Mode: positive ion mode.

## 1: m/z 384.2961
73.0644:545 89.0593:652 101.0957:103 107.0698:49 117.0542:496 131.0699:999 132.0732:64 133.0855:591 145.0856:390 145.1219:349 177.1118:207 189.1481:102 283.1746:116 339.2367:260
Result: Likely formula C18H38O7 ([M+NH4]+, ion C18H42NO7+). (p = 0.93). Observed at 5.5 min.
Assigned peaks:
m/z 339.2367 C16H35O7+
m/z 283.1746 C12H27O7+
m/z 189.1481 C10H21O3+
m/z 177.1118 C8H17O4+
m/z 145.1219 C8H17O2+
m/z 145.0856 C7H13O3+
m/z 133.0855 C6H13O3+
m/z 131.0699 C6H11O3+
m/z 117.0542 C5H9O3+
m/z 107.0698 C4H11O3+
m/z 101.0957 C6H13O+
m/z 89.0593 C4H9O2+
m/z 73.0644 C4H9O+
Possible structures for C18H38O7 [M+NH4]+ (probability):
20% CCCCOCCOCCOCCOCCOCCOCCOCC
80% something else

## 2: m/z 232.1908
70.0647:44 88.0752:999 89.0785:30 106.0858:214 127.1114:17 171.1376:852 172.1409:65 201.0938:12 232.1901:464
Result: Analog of Lauryl diethanolamide (CCCCCCCCCCCC(=O)N(CCO)CCO); mass difference -56.0626, -C4H8. Likely C12H25NO3, observed as [M+H]+. Probably C4H8 fewer (shorter chain); the site is not known. The link is tentative. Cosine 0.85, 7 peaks. Observed at 5.6 min.
Assigned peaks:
m/z 232.1901 C12H26NO3+ (precursor)
m/z 171.1376 C10H19O2+
m/z 127.1114 C8H15O+
m/z 106.0858 C4H12NO2+
m/z 88.0752 C4H10NO+
m/z 70.0647 C4H8N+

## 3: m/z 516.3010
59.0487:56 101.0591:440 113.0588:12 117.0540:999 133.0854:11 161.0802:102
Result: Likely formula C22H42O12 ([M+NH4]+, ion C22H46NO12+). Class: Carboxylic acids and derivatives. (p = 0.98). Observed at 5.6 min.
Assigned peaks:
m/z 161.0802 C7H13O4+
m/z 117.0540 C5H9O3+
m/z 101.0591 C5H9O2+
m/z 59.0487 C3H7O+
Possible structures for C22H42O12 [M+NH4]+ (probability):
6% CCOC(=O)CCOCCOCCOCCOCCOCCOCCOCCOCC(=O)OC
5% COC(=O)COCCOCCOCCOCCOCCOCCOCCOCCOCC(C)=O (in silico)
3% COC(=O)CCCOCCOCCOCCOCCOCCOCCOCCOCC(=O)OC (in silico)
86% something else

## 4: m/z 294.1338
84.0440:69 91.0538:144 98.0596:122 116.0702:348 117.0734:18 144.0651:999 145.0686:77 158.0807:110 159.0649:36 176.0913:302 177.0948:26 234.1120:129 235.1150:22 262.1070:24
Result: The ion is C15H20NO5+. Class: Carboxylic acids and derivatives. (p = 1.00). Observed at 5.7 min.
Assigned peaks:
m/z 234.1120 C13H16NO3+
m/z 176.0913 C7H14NO4+
m/z 158.0807 C7H12NO3+
m/z 144.0651 C6H10NO3+
m/z 116.0702 C5H10NO2+
m/z 98.0596 C5H8NO+
m/z 91.0538 C7H7+
m/z 84.0440 C4H6NO+

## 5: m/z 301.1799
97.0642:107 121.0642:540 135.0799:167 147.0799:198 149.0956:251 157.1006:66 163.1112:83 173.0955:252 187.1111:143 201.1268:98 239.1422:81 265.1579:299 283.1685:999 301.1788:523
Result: Likely formula C19H24O3 ([M+H]+, ion C19H25O3+). Class: Steroids and steroid derivatives. (p = 1.00). Observed at 5.7 min.
Assigned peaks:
m/z 301.1788 C19H25O3+ (precursor)
m/z 283.1685 C19H23O2+
m/z 265.1579 C19H21O+
m/z 239.1422 C17H19O+
m/z 201.1268 C14H17O+
m/z 187.1111 C13H15O+
m/z 173.0955 C12H13O+
m/z 163.1112 C11H15O+
m/z 157.1006 C12H13+
m/z 149.0956 C10H13O+
m/z 147.0799 C10H11O+
m/z 135.0799 C9H11O+
m/z 121.0642 C8H9O+
m/z 97.0642 C6H9O+
Possible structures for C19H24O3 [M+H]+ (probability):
15% CC12C=CC(=O)C=C1CCC1C2C(O)CC2(C)C(=O)CCC12
4% CC12C=CC(=O)CC1=CC(O)C1C2CCC2(C)C(=O)CCC12
3% CC12C=CC(=O)C=C1CCC1C2CC(O)C2(C)C(=O)CCC12
3% 14-Hydroxyandrosta-1,4-diene-3,17-dione, CC12C=CC(=O)C=C1CCC1C2CCC2(C)C(=O)CCC12O
75% something else

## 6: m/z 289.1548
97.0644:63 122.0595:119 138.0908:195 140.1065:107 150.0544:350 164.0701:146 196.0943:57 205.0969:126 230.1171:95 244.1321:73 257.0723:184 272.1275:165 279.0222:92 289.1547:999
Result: The ion is C16H21N2O3+. (p = 0.99). Observed at 5.9 min.
Assigned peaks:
m/z 289.1547 C16H21N2O3+ (precursor)
m/z 272.1275 C16H18NO3+
m/z 244.1321 C15H18NO2+
m/z 230.1171 C14H16NO2+
m/z 205.0969 C11H13N2O2+
m/z 164.0701 C9H10NO2+
m/z 150.0544 C8H8NO2+
m/z 140.1065 C8H14NO+
m/z 138.0908 C8H12NO+
m/z 122.0595 C7H8NO+
m/z 97.0644 C6H9O+

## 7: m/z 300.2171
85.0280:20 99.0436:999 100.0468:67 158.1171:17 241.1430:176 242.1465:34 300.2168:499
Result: The ion is C16H30NO4+. (p = 1.00). Observed at 5.9 min.
Assigned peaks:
m/z 300.2168 C16H30NO4+ (precursor)
m/z 241.1430 C13H21O4+
m/z 99.0436 C5H7O2+
Possible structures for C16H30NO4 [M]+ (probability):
24% [4-carboxy-3-[(E)-oct-2-enoyl]oxybutyl]-trimethylazanium, CCCCCC=CC(=O)OC(CC[N+](C)(C)C)CC(=O)O
76% something else

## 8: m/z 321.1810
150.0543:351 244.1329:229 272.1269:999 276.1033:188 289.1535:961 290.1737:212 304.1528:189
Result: The ion is C17H25N2O4+. (p = 0.99). Observed at 5.9 min.
Assigned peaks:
m/z 304.1528 C17H22NO4+
m/z 289.1535 C16H21N2O3+
m/z 272.1269 C16H18NO3+
m/z 244.1329 C15H18NO2+
m/z 150.0543 C8H8NO2+

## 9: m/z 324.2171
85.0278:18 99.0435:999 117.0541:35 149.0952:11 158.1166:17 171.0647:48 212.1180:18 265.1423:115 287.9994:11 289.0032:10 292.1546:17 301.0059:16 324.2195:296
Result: The ion is C18H30NO4+. (p = 1.00). Observed at 6.3 min.
Assigned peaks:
m/z 265.1423 C15H21O4+
m/z 171.0647 C8H11O4+
m/z 99.0435 C5H7O2+

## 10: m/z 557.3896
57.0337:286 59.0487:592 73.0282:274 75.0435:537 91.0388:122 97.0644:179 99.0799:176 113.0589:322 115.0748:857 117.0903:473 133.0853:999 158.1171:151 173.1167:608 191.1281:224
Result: Likely formula C27H56O11 ([M+H]+, ion C27H57O11+). (p = 0.94). Observed at 6.5 min.
Assigned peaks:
m/z 173.1167 C9H17O3+
m/z 133.0853 C6H13O3+
m/z 117.0903 C6H13O2+
m/z 115.0748 C6H11O2+
m/z 113.0589 C6H9O2+
m/z 99.0799 C6H11O+
m/z 97.0644 C6H9O+
m/z 91.0388 C3H7O3+
m/z 75.0435 C3H7O2+
m/z 73.0282 C3H5O2+
m/z 59.0487 C3H7O+
m/z 57.0337 C3H5O+

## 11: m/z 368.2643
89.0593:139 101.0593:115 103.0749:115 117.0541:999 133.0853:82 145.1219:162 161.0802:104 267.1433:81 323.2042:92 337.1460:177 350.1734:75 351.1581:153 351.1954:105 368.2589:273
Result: Likely formula C17H34O7 ([M+NH4]+, ion C17H38NO7+). (p = 0.96). Observed at 6.5 min.
Assigned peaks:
m/z 368.2589 C17H38NO7+ (precursor)
m/z 323.2042 C15H31O7+
m/z 267.1433 C11H23O7+
m/z 161.0802 C7H13O4+
m/z 145.1219 C8H17O2+
m/z 133.0853 C6H13O3+
m/z 117.0541 C5H9O3+
m/z 103.0749 C5H11O2+
m/z 101.0593 C5H9O2+
m/z 89.0593 C4H9O2+
Possible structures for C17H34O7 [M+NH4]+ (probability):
32% CCCCOCCOCCOCCOCCOCCC(=O)OCC
20% CCCCCCOCCOCCOCCOCCOCC(=O)OC
48% something else

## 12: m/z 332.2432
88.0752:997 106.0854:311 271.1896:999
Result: Likely formula C17H33NO5 ([M+H]+, ion C17H34NO5+). (p = 1.00). Observed at 6.8 min.
Assigned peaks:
m/z 271.1896 C15H27O4+
m/z 106.0854 C4H12NO2+
m/z 88.0752 C4H10NO+
Possible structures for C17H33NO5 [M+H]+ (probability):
21% O=C(O)CCCCCCCCCCCC(=O)OCCNCCO (in silico)
79% something else

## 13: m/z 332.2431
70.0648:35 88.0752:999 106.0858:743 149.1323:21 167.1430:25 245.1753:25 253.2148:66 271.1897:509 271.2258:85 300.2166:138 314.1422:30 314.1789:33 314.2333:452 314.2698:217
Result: Likely formula C17H33NO5 ([M+H]+, ion C17H34NO5+). (p = 0.97). Observed at 6.8 min.
Assigned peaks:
m/z 271.2258 C16H31O3+
m/z 271.1897 C15H27O4+
m/z 253.2148 C16H29O2+
m/z 106.0858 C4H12NO2+
m/z 88.0752 C4H10NO+
Possible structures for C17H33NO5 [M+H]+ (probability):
21% O=C(O)CCCCCCCCCCCC(=O)OCCNCCO (in silico)
79% something else

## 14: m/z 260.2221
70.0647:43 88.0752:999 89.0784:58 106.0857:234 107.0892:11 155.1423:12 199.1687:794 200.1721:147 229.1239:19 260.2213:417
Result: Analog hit: Lauryl diethanolamide | CCCCCCCCCCCC(=O)N(CCO)CCO | [M+H]+ | delta -28.0313 | -C2H4. Formula C14H29NO3, [M+H]+. Suggests C2H4 fewer (chain two carbons shorter). The formula is firmer than the structure. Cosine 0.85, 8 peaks. Observed at 7.0 min.
Assigned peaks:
m/z 260.2213 C14H30NO3+ (precursor)
m/z 199.1687 C12H23O2+
m/z 155.1423 C10H19O+
m/z 106.0857 C4H12NO2+
m/z 88.0752 C4H10NO+
m/z 70.0647 C4H8N+

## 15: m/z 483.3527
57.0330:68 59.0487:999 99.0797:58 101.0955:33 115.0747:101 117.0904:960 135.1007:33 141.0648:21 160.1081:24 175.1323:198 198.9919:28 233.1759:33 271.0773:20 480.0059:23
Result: [M+H]+ of PPG (8) (C24H50O9); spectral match. C(C)(COC(C)COC(C)COC(C)COC(C)CO)OCC(C)OCC(C)OCC(C)O. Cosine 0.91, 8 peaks. Observed at 7.1 min.
Assigned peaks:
m/z 175.1323 C9H19O3+
m/z 117.0904 C6H13O2+
m/z 115.0747 C6H11O2+
m/z 101.0955 C6H13O+
m/z 99.0797 C6H11O+
m/z 59.0487 C3H7O+
m/z 57.0330 C3H5O+

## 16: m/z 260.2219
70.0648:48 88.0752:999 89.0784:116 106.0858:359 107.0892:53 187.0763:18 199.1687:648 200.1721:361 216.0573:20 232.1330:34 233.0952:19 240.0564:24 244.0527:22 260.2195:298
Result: Likely formula C14H29NO3 ([M+H]+, ion C14H30NO3+). (p = 0.97). Observed at 7.3 min.
Assigned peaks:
m/z 260.2195 C14H30NO3+ (precursor)
m/z 199.1687 C12H23O2+
m/z 106.0858 C4H12NO2+
m/z 88.0752 C4H10NO+
m/z 70.0648 C4H8N+
Possible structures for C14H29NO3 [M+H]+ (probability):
30% N,N-bis(2-hydroxyethyl)decanamide, CCCCCCCCCC(=O)N(CCO)CCO
9% 2-(2-hydroxyethylamino)ethyl decanoate, CCCCCCCCCC(=O)OCCNCCO
61% something else

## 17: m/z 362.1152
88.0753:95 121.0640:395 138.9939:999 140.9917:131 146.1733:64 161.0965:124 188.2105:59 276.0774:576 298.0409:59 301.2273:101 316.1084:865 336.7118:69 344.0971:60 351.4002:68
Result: [M+H]+ of bezafibrate (C19H20ClNO4); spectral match. CC(C)(Oc1ccc(CCNC(=O)c2ccc(Cl)cc2)cc1)C(=O)O. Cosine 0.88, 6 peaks. Observed at 7.6 min.
Assigned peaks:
m/z 316.1084 C18H19ClNO2+
m/z 276.0774 C15H15ClNO2+ (piece *Oc1ccc(CCNC(=O)c2ccc(Cl)cc2)cc1)
m/z 138.9939 C7H4ClO+ (piece *C(=O)c1ccc(Cl)cc1)
m/z 121.0640 C8H9O+

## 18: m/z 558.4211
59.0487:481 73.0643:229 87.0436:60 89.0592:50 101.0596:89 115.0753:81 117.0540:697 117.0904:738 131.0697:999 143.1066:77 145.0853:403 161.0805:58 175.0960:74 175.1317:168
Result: Likely formula C27H56O10 ([M+NH4]+, ion C27H60NO10+). (p = 0.96). Observed at 7.7 min.
Assigned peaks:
m/z 175.1317 C9H19O3+
m/z 175.0960 C8H15O4+
m/z 161.0805 C7H13O4+
m/z 145.0853 C7H13O3+
m/z 143.1066 C8H15O2+
m/z 131.0697 C6H11O3+
m/z 117.0904 C6H13O2+
m/z 117.0540 C5H9O3+
m/z 115.0753 C6H11O2+
m/z 101.0596 C5H9O2+
m/z 89.0592 C4H9O2+
m/z 87.0436 C4H7O2+
m/z 73.0643 C4H9O+
m/z 59.0487 C3H7O+
Possible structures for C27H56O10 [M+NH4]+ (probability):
18% PPG (9), CC(O)COC(C)COC(C)COC(C)COC(C)COC(C)COC(C)COC(C)COC(C)CO
82% something else

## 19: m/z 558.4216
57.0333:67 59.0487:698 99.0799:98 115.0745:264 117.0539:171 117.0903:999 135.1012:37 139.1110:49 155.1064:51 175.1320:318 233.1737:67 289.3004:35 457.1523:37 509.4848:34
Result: C27H56O10, seen as [M+NH4]+; assigned to PPG (9), CC(O)COC(C)COC(C)COC(C)COC(C)COC(C)COC(C)COC(C)COC(C)CO. (p = 0.92). Observed at 7.9 min.
Assigned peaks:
m/z 233.1737 C12H25O4+
m/z 175.1320 C9H19O3+
m/z 155.1064 C9H15O2+
m/z 139.1110 C9H15O+
m/z 117.0903 C6H13O2+
m/z 117.0539 C5H9O3+
m/z 115.0745 C6H11O2+
m/z 99.0799 C6H11O+
m/z 59.0487 C3H7O+
m/z 57.0333 C3H5O+
Possible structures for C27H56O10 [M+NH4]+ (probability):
92% PPG (9), CC(O)COC(C)COC(C)COC(C)COC(C)COC(C)COC(C)COC(C)COC(C)CO
8% something else

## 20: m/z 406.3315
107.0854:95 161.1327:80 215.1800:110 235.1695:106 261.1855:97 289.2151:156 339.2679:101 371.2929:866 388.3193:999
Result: Likely formula C25H43NO3 ([M+H]+, ion C25H44NO3+). Class: Steroids and steroid derivatives. (p = 0.86). Observed at 8.1 min.
Assigned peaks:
m/z 388.3193 C25H42NO2+
m/z 371.2929 C25H39O2+
m/z 289.2151 C19H29O2+
m/z 161.1327 C12H17+
m/z 107.0854 C8H11+
Possible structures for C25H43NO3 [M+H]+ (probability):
11% COC(=O)CCC(C)C1CCC2C3CCC4CC(N)CCC4(C)C3CC(O)C12C (in silico)
4% COC(=O)CCC(C)C1CCC2C3C(O)CC4CC(N)CCC4(C)C3CCC12C
3% COC(=O)CCC(C)C1CCC2C3CCC4CC(O)CCC4(C)C3CC(N)C12C
82% something else

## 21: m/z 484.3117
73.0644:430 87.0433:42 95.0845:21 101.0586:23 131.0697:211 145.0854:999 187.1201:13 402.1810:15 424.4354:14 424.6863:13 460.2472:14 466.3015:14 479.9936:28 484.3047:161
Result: Likely formula C22H42O10 ([M+NH4]+, ion C22H46NO10+). (p = 0.90). Observed at 8.4 min.
Assigned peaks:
m/z 484.3047 C22H46NO10+ (precursor)
m/z 145.0854 C7H13O3+
m/z 131.0697 C6H11O3+
m/z 87.0433 C4H7O2+
m/z 73.0644 C4H9O+

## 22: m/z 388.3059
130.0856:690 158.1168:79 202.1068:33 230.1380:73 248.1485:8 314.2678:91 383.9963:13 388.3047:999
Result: Tentative composition C21H42NO5+. (p = 0.90). Observed at 8.5 min.
Assigned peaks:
m/z 388.3047 C21H42NO5+ (precursor)
m/z 314.2678 C18H36NO3+
m/z 230.1380 C11H20NO4+
m/z 202.1068 C9H16NO4+
m/z 158.1168 C8H16NO2+
m/z 130.0856 C6H12NO2+

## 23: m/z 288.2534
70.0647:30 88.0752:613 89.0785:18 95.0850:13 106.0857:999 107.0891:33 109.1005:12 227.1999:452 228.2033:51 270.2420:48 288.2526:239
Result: Lauryl diethanolamide, C16H33NO3, [M+H]+, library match (level 2). SMILES CCCCCCCCCCCC(=O)N(CCO)CCO The spectrum does not place double bonds or branches. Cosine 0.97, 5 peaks. Observed at 8.6 min.
Assigned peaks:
m/z 288.2526 C16H34NO3+ (precursor)
m/z 270.2420 C16H32NO2+
m/z 227.1999 C14H27O2+
m/z 106.0857 C4H12NO2+
m/z 88.0752 C4H10NO+
m/z 70.0647 C4H8N+

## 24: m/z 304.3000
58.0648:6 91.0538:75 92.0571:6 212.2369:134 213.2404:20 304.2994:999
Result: [M]+ of C21H38N: Benzododecinium, CCCCCCCCCCCC[N+](C)(C)Cc1ccccc1, or an isomer much like it. (p = 0.97). Observed at 8.9 min.
Assigned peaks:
m/z 304.2994 C21H38N+ (precursor)
m/z 212.2369 C14H30N+
m/z 91.0538 C7H7+
m/z 58.0648 C3H8N+
Possible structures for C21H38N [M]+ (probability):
97% Benzododecinium, CCCCCCCCCCCC[N+](C)(C)Cc1ccccc1
3% something else

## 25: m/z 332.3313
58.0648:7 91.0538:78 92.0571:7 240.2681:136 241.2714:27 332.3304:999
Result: [M]+ of C23H42N: Benzyl-dimethyl-tetradecylammonium, CCCCCCCCCCCCCC[N+](C)(C)Cc1ccccc1, or an isomer much like it. (p = 0.96). Observed at 9.3 min.
Assigned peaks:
m/z 332.3304 C23H42N+ (precursor)
m/z 240.2681 C16H34N+
m/z 91.0538 C7H7+
m/z 58.0648 C3H8N+
Possible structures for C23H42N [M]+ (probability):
96% Benzyl-dimethyl-tetradecylammonium, CCCCCCCCCCCCCC[N+](C)(C)Cc1ccccc1
4% something else

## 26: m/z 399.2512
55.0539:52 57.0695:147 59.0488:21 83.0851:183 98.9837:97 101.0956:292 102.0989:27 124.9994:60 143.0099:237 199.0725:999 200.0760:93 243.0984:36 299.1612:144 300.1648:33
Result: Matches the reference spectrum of Tri(butoxyethyl)phosphate. Formula C18H39O7P, ion [M+H]+, structure CCCCOCCOP(=O)(OCCOCCCC)OCCOCCCC. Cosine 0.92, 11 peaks. Observed at 9.6 min.
Assigned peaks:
m/z 299.1612 C12H28O6P+
m/z 243.0984 C8H20O6P+
m/z 199.0725 C6H16O5P+
m/z 143.0099 C2H8O5P+
m/z 124.9994 C2H6O4P+
m/z 101.0956 C6H13O+
m/z 98.9837 H4O4P+
m/z 83.0851 C6H11+
m/z 59.0488 C3H7O+
m/z 57.0695 C4H9+

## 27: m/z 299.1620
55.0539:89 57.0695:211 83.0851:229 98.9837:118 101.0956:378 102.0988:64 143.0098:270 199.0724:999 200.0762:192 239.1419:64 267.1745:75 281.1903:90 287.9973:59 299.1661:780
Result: Level 3: C12H27O6P | [M+H]+ | Bis(2-butoxyethyl) hydrogen phosphate or isomer | CCCCOCCOP(=O)(O)OCCOCCCC. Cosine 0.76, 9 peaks. Observed at 9.6 min.
Assigned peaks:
m/z 199.0724 C6H16O5P+
m/z 143.0098 C2H8O5P+
m/z 101.0956 C6H13O+
m/z 98.9837 H4O4P+
m/z 83.0851 C6H11+
m/z 57.0695 C4H9+
m/z 55.0539 C4H7+

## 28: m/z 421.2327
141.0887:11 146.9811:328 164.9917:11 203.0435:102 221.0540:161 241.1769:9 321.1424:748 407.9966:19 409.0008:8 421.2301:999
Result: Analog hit: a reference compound | CCCCOCCOP(=O)(OCCOCCCC)OCCOCCC(C)O | [M+Na]+ | delta -15.9949 | -O. Ion C18H39NaO7P+, neutral C18H39O7P. The link is tentative. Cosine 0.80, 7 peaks. Observed at 9.6 min.
Assigned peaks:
m/z 421.2301 C18H39NaO7P+ (precursor)
m/z 321.1424 C12H27NaO6P+
m/z 241.1769 C12H26NaO3+
m/z 221.0540 C6H15NaO5P+
m/z 203.0435 C6H13NaO4P+
m/z 164.9917 C2H7NaO5P+
m/z 146.9811 C2H5NaO4P+
m/z 141.0887 C6H14NaO2+

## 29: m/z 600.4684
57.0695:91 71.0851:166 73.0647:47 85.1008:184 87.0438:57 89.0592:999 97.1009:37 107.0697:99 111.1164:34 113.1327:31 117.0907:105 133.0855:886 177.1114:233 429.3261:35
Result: Neutral formula C30H62O10 ([M+NH4]+); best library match Polidocanol, SMILES CCCCCCCCCCCCOCCOCCOCCOCCOCCOCCOCCOCCOCCO. Chain, branch and double-bond positions are not determined. Observed at 10.1 min.
Assigned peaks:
m/z 177.1114 C8H17O4+
m/z 133.0855 C6H13O3+
m/z 117.0907 C6H13O2+
m/z 113.1327 C8H17+
m/z 111.1164 C8H15+
m/z 107.0697 C4H11O3+
m/z 97.1009 C7H13+
m/z 89.0592 C4H9O2+
m/z 87.0438 C4H7O2+
m/z 85.1008 C6H13+
m/z 73.0647 C4H9O+
m/z 71.0851 C5H11+
m/z 57.0695 C4H9+

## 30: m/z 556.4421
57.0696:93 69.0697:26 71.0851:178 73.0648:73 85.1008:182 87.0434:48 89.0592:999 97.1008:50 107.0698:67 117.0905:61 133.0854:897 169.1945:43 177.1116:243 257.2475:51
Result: Likely formula C28H58O9 ([M+NH4]+, ion C28H62NO9+). (p = 0.98). Observed at 10.1 min.
Assigned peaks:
m/z 177.1116 C8H17O4+
m/z 169.1945 C12H25+
m/z 133.0854 C6H13O3+
m/z 117.0905 C6H13O2+
m/z 107.0698 C4H11O3+
m/z 97.1008 C7H13+
m/z 89.0592 C4H9O2+
m/z 87.0434 C4H7O2+
m/z 85.1008 C6H13+
m/z 73.0648 C4H9O+
m/z 71.0851 C5H11+
m/z 57.0696 C4H9+
Possible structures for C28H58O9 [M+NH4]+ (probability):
52% Octaethylene glycol monododecyl ether, CCCCCCCCCCCCOCCOCCOCCOCCOCCOCCOCCOCCO
48% something else

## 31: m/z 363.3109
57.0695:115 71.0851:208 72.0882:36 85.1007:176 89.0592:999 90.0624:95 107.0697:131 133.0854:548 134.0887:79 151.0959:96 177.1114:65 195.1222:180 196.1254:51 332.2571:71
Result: Tentative: 3,6,9,12-Tetraoxatetracosan-1-ol (C20H42O5, [M+H]+), C(CCCCC)CCCCCCOCCOCCOCCOCCO, or a close isomer. Chain, branch and double-bond positions are not determined. Observed at 10.1 min.
Assigned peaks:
m/z 195.1222 C8H19O5+
m/z 151.0959 C6H15O4+
m/z 107.0697 C4H11O3+
m/z 85.1007 C6H13+
m/z 71.0851 C5H11+
m/z 57.0695 C4H9+

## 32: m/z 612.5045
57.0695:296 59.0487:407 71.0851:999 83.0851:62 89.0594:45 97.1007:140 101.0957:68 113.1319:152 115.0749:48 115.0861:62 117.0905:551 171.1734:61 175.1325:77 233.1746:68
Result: Likely formula C32H66O9 ([M+NH4]+, ion C32H70NO9+). (p = 0.98). Observed at 10.9 min.
Assigned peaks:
m/z 233.1746 C12H25O4+
m/z 175.1325 C9H19O3+
m/z 171.1734 C11H23O+
m/z 117.0905 C6H13O2+
m/z 115.0749 C6H11O2+
m/z 113.1319 C8H17+
m/z 101.0957 C6H13O+
m/z 97.1007 C7H13+
m/z 83.0851 C6H11+
m/z 71.0851 C5H11+
m/z 59.0487 C3H7O+
m/z 57.0695 C4H9+
Possible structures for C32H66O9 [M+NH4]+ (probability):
11% CCCCCCCCOCC(C)OCC(C)OCC(C)OCC(C)OCC(C)OCC(C)OCC(C)OCC(C)O (in silico)
5% CCCCC(CC)COCC(C)OCC(C)OCC(C)OCC(C)OCC(C)OCC(C)OCC(C)OCC(C)O (in silico)
84% something else

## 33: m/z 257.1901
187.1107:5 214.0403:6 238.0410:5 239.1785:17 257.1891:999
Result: The ion is C18H25O+. (p = 0.99). Observed at 11.3 min.
Assigned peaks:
m/z 257.1891 C18H25O+ (precursor)
m/z 239.1785 C18H23+
m/z 187.1107 C13H15O+

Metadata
Source given for the study: environmental samples
Acquired on: LTQ Orbitrap Elite
Method: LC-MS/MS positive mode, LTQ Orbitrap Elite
Material: seawater or river water
Site: Tijuana River
Extract: PPL solid-phase extraction
Setting: river water (Tijuana River)
Latitude and longitude as deposited: 32.55 N, 117.08 W
Project: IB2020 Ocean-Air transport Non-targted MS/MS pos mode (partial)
